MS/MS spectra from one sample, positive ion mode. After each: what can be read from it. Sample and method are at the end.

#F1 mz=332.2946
60.045 (96%) C2H6NO+
81.070 (77%) C6H9+
95.086 (73%) C7H11+
109.101 (70%) C8H13+
121.101 (50%) C9H13+
140.107 (100%) C8H14NO+
149.133 (87%) C11H17+
163.148 (76%) C12H19+
191.179 (83%) C14H23+
332.294 (89%) C22H38NO+ (precursor)
What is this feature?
Ion formula C22H38NO+; adduct and structure open. Confidence 1.00. Observed at 612 s.

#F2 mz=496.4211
57.071 (15%) C4H9+
71.086 (6%) C5H11+
74.097 (88%)
89.060 (100%)
90.977 (66%)
133.086 (43%)
158.964 (37%)
177.112 (11%)
226.951 (23%)
283.175 (9%) C12H27O7+
What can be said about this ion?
Ion formula C26H58NO7+; adduct and structure open. Confidence 0.96. Observed at 613 s.

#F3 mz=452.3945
57.071 (21%) C4H9+
71.086 (14%) C5H11+
74.097 (60%)
85.102 (10%) C6H13+
89.060 (100%)
133.086 (46%)
133.101 (10%) C10H13+
142.159 (11%)
173.132 (8%) C13H17+
239.149 (16%) C10H23O6+
Annotation?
Ion formula C24H54NO6+; adduct and structure open. Likely class: Organooxygen compounds. Confidence 1.00. Observed at 613 s.

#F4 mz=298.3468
57.071 (4%) C4H9+
71.086 (2%) C5H11+
74.097 (16%) C4H12N+
109.102 (2%)
133.101 (2%)
145.101 (2%)
155.086 (2%)
211.148 (2%)
253.194 (5%)
298.347 (100%) C20H44N+ (precursor)
What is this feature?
Ion formula C20H44N+; adduct and structure open. Likely class: Organonitrogen compounds. Confidence 0.96. Observed at 614 s.

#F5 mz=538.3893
57.071 (11%) C4H9+
74.097 (100%)
75.100 (4%)
89.060 (34%)
133.086 (16%)
177.112 (3%)
Which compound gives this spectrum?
Ion formula C34H52NO4+; adduct and structure open. Confidence 0.98. Observed at 615 s.

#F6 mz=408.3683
57.071 (27%) C4H9+
71.086 (15%) C5H11+
74.097 (29%)
80.948 (19%)
85.102 (10%) C6H13+
89.060 (100%)
90.977 (13%)
133.086 (38%)
195.123 (34%) C8H19O5+
217.795 (18%)
Annotation?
Ion formula C22H50NO5+; adduct and structure open. Likely class: Organooxygen compounds. Confidence 0.99. Observed at 616 s.

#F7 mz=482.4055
57.071 (8%) C4H9+
74.097 (45%)
81.070 (5%) C6H9+
89.060 (100%)
95.086 (8%) C7H11+
109.102 (7%) C8H13+
133.086 (48%)
135.117 (5%) C10H15+
177.112 (10%)
283.176 (12%) C12H27O7+
Which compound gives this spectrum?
Ion formula C25H56NO7+; adduct and structure open. Likely class: Organooxygen compounds. Confidence 0.95. Observed at 617 s.

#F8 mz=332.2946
95.086 (39%) C7H11+
107.086 (24%) C8H11+
109.101 (39%) C8H13+
123.117 (25%) C9H15+
135.117 (34%) C10H15+
149.132 (34%) C11H17+
163.148 (25%) C12H19+
191.179 (39%) C14H23+
273.257 (27%) C20H33+ (C2H5NO lost)
332.294 (100%) C22H38NO+ (precursor)
Annotation?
Ion C22H38NO+, likely [M+H]+ of C22H37NO; structure open. Confidence 0.72. Observed at 618 s.
Ranked candidates for C22H37NO [M+H]+: CC(=O)NCC=C(C)CCC=C(C)CCC=C(C)CCC=C(C)C 10%; something else 90%

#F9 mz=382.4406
57.071 (45%) C4H9+
69.070 (3%) C5H9+
71.086 (29%) C5H11+
74.097 (8%) C4H12N+
85.102 (16%) C6H13+
95.086 (3%)
107.086 (3%)
200.237 (9%) C13H30N+
217.195 (9%)
382.441 (100%) C26H56N+ (precursor)
Annotation?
Ion formula C26H56N+; adduct and structure open. Likely class: Organonitrogen compounds. Confidence 0.99. Observed at 621 s.

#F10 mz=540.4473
57.071 (12%) C4H9+
64.978 (3%)
74.097 (100%)
75.100 (4%)
89.060 (45%)
133.086 (22%)
135.117 (3%)
177.112 (6%)
191.179 (8%) C14H23+
340.356 (5%)
What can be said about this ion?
Ion formula C28H62NO8+; adduct and structure open. Likely class: Organooxygen compounds. Confidence 0.94. Observed at 621 s.

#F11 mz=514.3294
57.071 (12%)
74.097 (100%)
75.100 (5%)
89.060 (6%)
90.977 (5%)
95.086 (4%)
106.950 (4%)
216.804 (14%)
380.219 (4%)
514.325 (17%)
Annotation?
Unassigned. Observed at 621 s.

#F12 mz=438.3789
57.070 (9%) C4H9+
74.097 (29%)
89.060 (100%)
90.063 (8%)
90.977 (25%)
95.086 (12%) C7H11+
109.101 (8%) C8H13+
133.086 (44%)
177.111 (8%)
239.149 (19%) C10H23O6+
Best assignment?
Ion formula C23H52NO6+; adduct and structure open. Likely class: Organooxygen compounds. Confidence 0.97. Observed at 624 s.

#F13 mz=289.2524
81.070 (6%) C6H9+
83.050 (6%) C5H7O+
95.086 (15%) C7H11+
109.101 (9%) C8H13+
121.101 (7%) C9H13+
135.117 (12%) C10H15+
137.133 (6%) C10H17+
149.133 (6%) C11H17+
191.179 (100%) C14H23+ (C6H10O lost)
192.183 (18%)
Which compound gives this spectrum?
Ion formula C20H33O+; adduct and structure open. Confidence 1.00. Observed at 624 s.

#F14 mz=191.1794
69.071 (27%) C5H9+
81.070 (23%) C6H9+
93.070 (33%) C7H9+ (C7H14 lost)
95.086 (55%) C7H11+ (C7H12 lost)
107.086 (43%) C8H11+ (C6H12 lost)
109.102 (62%) C8H13+ (C6H10 lost)
121.101 (58%) C9H13+ (C5H10 lost)
135.117 (82%) C10H15+ (C4H8 lost)
149.132 (32%) C11H17+ (C3H6 lost)
191.180 (100%) C14H23+ (precursor)
What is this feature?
Ion formula C14H23+; adduct and structure open. Possibly formed in the source. Confidence 1.00. Observed at 625 s.

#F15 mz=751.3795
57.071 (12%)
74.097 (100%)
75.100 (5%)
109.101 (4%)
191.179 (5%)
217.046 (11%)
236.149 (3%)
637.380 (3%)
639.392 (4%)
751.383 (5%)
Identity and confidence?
No confident match or formula. Observed at 626 s.

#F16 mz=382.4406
57.071 (43%) C4H9+
69.070 (5%) C5H9+
71.086 (30%) C5H11+
74.097 (14%) C4H12N+
81.070 (3%)
85.102 (14%) C6H13+
109.101 (2%)
200.236 (11%)
303.322 (3%)
382.440 (100%) C26H56N+ (precursor)
Which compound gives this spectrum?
Ion formula C26H56N+; adduct and structure open. Likely class: Organonitrogen compounds. Confidence 1.00. Observed at 626 s.

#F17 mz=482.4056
57.071 (13%) C4H9+
69.070 (4%) C5H9+
74.097 (100%)
89.060 (52%)
133.086 (23%)
171.081 (6%)
173.096 (7%) C12H13O+
177.112 (5%)
249.221 (5%) C17H29O+
283.174 (6%)
Identity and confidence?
Ion formula C25H56NO7+; adduct and structure open. Likely class: Organooxygen compounds. Confidence 0.95. Observed at 628 s.

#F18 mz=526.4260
57.071 (10%) C4H9+
74.097 (100%) C4H12N+
75.100 (4%)
89.060 (41%)
133.086 (20%)
177.112 (4%)
216.805 (4%)
Annotation?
Ion formula C34H56NO3+; adduct and structure open. Confidence 0.97. Observed at 629 s.

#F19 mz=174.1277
57.034 (4%)
73.029 (4%)
104.071 (3%)
118.065 (7%) C8H8N+ (C4H8 lost)
119.086 (5%) C9H11+ (C3H5N lost)
132.081 (24%) C9H10N+ (C3H6 lost)
145.088 (4%) C10H11N+•
148.097 (7%)
159.104 (6%) C11H13N+•
174.128 (100%) C12H16N+ (precursor)
Annotation?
Ion C12H16N+, likely [M+H]+ of C12H15N; structure open. Confidence 0.93. Observed at 630 s.
Ranked candidates for C12H15N [M+H]+: 2,2,4-Trimethyl-1,2-dihydroquinoline, CC1=CC(C)(C)Nc2ccccc21 19%; something else 81%

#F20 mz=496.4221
57.071 (19%) C4H9+
71.086 (10%) C5H11+
74.097 (96%)
88.076 (13%)
89.060 (100%)
90.977 (11%)
133.086 (39%)
177.113 (10%)
283.175 (10%) C12H27O7+
340.357 (13%)
Identity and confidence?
Ion formula C26H58NO7+; adduct and structure open. Confidence 0.96. Observed at 632 s.

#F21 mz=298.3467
57.071 (4%) C4H9+
71.086 (3%) C5H11+
74.097 (17%) C4H12N+
145.101 (4%)
147.117 (2%)
155.086 (3%)
199.147 (2%)
253.195 (5%)
255.211 (3%)
298.347 (100%) C20H44N+ (precursor)
Which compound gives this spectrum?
Ion formula C20H44N+; adduct and structure open. Likely class: Organonitrogen compounds. Confidence 0.96. Observed at 632 s.

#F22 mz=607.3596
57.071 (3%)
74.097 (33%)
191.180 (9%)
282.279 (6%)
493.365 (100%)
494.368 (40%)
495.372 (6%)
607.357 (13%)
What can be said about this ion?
Not annotated. Observed at 632 s.

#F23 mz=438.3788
57.070 (7%) C4H9+
74.097 (26%)
81.070 (5%) C6H9+
89.060 (100%)
90.063 (5%)
95.086 (6%) C7H11+
133.086 (48%)
177.111 (6%)
219.027 (8%)
239.149 (24%) C10H23O6+
What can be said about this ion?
Ion formula C23H52NO6+; adduct and structure open. Likely class: Organooxygen compounds. Confidence 0.97. Observed at 636 s.

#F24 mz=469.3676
74.097 (77%)
81.070 (35%) C6H9+
89.060 (37%)
95.086 (60%) C7H11+
107.086 (50%) C8H11+
109.101 (100%) C8H13+
121.101 (61%) C9H13+
135.117 (44%) C10H15+
159.117 (34%) C12H15+
177.164 (63%) C13H21+
What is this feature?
Ion formula C31H49O3+; adduct and structure open. Confidence 0.99. Observed at 637 s.

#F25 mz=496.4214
57.071 (20%) C4H9+
74.097 (95%)
88.076 (9%)
89.060 (100%)
90.977 (16%)
133.086 (42%)
158.964 (7%)
177.112 (9%)
283.175 (10%) C12H27O7+
340.358 (12%)
Annotation?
Ion formula C26H58NO7+; adduct and structure open. Confidence 0.96. Observed at 638 s.

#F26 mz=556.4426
57.071 (10%) C4H9+
74.097 (100%)
87.044 (4%)
89.060 (83%) C4H9O2+
90.064 (5%)
90.977 (22%)
95.086 (4%) C7H11+
133.086 (42%) C6H13O3+
177.112 (8%) C8H17O4+
191.179 (5%) C14H23+
Best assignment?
Ion formula C28H62NO9+; adduct and structure open. Likely class: Organooxygen compounds. Confidence 1.00. Observed at 639 s.

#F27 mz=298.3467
57.071 (5%) C4H9+
71.086 (2%) C5H11+
74.097 (20%) C4H12N+
133.101 (2%)
145.102 (3%)
155.086 (3%)
216.860 (9%)
216.886 (4%)
253.195 (4%)
298.347 (100%) C20H44N+ (precursor)
What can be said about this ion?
Ion formula C20H44N+; adduct and structure open. Likely class: Organonitrogen compounds. Confidence 1.00. Observed at 639 s.

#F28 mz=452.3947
57.070 (9%) C4H9+
71.086 (5%) C5H11+
74.097 (42%)
89.060 (100%)
90.064 (6%)
133.086 (43%)
134.090 (4%)
177.112 (6%)
239.148 (21%)
303.348 (5%)
Best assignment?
Ion formula C24H54NO6+; adduct and structure open. Likely class: Organooxygen compounds. Confidence 1.00. Observed at 641 s.

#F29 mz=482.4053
57.071 (4%) C4H9+
74.097 (22%)
89.060 (100%)
90.063 (6%)
133.086 (45%)
177.112 (10%)
195.123 (3%)
283.175 (12%) C12H27O7+
What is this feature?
Ion formula C25H56NO7+; adduct and structure open. Likely class: Organooxygen compounds. Confidence 0.95. Observed at 643 s.

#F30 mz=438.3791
57.071 (7%) C4H9+
74.097 (30%)
89.060 (100%)
129.988 (12%)
133.086 (52%)
151.096 (7%) C6H15O4+
177.112 (6%)
239.149 (20%) C10H23O6+
240.152 (6%)
303.332 (7%)
Identity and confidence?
Ion formula C23H52NO6+; adduct and structure open. Likely class: Organooxygen compounds. Confidence 0.97. Observed at 643 s.

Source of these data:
Source given for the study: environmental samples
Mass spectrometer: Q Exactive HF
Preparation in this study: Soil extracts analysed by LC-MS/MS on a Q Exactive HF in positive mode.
Material: forest soil
Method: positive mode LC-MS/MS, Q Exactive HF
Setting: forest
Project: Tuebingen Forest Soil Meta-Metabolome
